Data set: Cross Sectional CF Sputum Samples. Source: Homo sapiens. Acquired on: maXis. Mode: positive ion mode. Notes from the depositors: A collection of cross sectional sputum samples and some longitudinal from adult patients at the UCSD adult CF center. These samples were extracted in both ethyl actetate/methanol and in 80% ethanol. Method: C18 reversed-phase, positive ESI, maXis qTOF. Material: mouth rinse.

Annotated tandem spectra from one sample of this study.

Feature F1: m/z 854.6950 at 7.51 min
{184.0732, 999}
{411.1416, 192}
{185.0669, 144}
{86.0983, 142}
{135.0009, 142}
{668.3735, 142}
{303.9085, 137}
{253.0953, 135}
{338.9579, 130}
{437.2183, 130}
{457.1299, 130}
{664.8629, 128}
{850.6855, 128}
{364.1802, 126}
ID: Level 3: PC O-42:3 | C50H96NO7P | [M+H]+.
Peak formulas, by exact mass: 184.0732: C5H15NO4P+; 185.0669: C8H11NO4+•

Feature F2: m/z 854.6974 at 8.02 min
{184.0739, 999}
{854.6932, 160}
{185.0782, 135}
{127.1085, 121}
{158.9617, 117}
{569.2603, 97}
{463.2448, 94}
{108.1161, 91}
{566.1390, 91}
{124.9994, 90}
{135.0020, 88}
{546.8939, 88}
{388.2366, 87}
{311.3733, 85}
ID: ether phosphatidylcholine; PC O-42:3; C50H96NO7P; [M+H]+. Sum composition; the individual chains are not resolved.
Peak formulas, by exact mass: 124.9994: C2H6O4P+; 184.0739: C5H15NO4P+; 854.6932: precursor

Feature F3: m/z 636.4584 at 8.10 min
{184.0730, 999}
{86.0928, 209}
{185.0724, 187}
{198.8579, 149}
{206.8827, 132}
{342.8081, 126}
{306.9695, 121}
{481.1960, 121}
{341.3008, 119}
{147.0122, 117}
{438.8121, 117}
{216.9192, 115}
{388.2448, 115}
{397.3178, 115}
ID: PC 25:0, C33H66NO8P, [M+H]+; phosphatidylcholine by its class-specific fragments.
Peak formulas, by exact mass: 184.0730: C5H15NO4P+; 388.2448: C16H39NO7P+

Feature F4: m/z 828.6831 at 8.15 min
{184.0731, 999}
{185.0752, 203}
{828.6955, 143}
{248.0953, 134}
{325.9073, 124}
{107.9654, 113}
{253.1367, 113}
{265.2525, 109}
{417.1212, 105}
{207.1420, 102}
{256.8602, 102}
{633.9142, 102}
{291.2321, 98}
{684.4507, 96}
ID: Level 3: PC O-40:2 | C48H94NO7P | [M+H]+.
Peak formulas, by exact mass: 184.0731: C5H15NO4P+; 265.2525: C18H33O+; 291.2321: C19H31O2+

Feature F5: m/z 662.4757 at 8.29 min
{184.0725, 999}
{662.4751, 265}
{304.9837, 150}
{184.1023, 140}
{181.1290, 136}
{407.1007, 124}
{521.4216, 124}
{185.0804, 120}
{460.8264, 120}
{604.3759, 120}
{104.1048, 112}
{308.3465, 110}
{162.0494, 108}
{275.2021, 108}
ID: phosphatidylcholine; PC 27:1; C35H68NO8P; [M+H]+.
Peak formulas, by exact mass: 184.0725: C5H15NO4P+; 185.0804: C9H13O4+; 275.2021: C18H27O2+; 521.4216: C32H57O5+; 662.4751: precursor

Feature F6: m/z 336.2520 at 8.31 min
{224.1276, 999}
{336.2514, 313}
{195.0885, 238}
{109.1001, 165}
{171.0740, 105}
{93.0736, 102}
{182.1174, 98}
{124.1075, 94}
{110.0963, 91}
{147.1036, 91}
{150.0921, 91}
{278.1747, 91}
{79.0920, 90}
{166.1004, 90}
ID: Ion formula C20H34NO3+; adduct and structure open. Confidence 0.97.
Peak formulas, by exact mass: 109.1001: C8H13+; 110.0963: C7H12N+; 150.0921: C9H12NO+; 182.1174: C10H16NO2+; 195.0885: C10H13NO3+•; 224.1276: C12H18NO3+; 278.1747: C16H24NO3+; 336.2514: precursor

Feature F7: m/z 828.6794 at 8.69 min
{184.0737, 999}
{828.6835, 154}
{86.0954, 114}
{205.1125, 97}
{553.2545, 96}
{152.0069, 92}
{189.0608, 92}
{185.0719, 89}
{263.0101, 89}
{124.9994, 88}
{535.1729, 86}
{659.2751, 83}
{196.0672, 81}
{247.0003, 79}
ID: [M+H]+ of PC O-40:2, C48H94NO7P (rule-based lipid annotation). Sum composition; the individual chains are not resolved.
Peak formulas, by exact mass: 86.0954: C5H12N+; 124.9994: C2H6O4P+; 184.0737: C5H15NO4P+; 828.6835: precursor

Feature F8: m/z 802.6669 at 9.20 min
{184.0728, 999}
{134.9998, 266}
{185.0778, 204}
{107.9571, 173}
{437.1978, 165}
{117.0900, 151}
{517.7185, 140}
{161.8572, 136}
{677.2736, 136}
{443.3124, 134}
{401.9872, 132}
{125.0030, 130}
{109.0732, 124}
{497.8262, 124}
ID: Level 3: PC O-38:1 | C46H92NO7P | [M+H]+. Sum composition; the individual chains are not resolved.
Peak formulas, by exact mass: 117.0900: C6H13O2+; 184.0728: C5H15NO4P+; 443.3124: C21H48O7P+
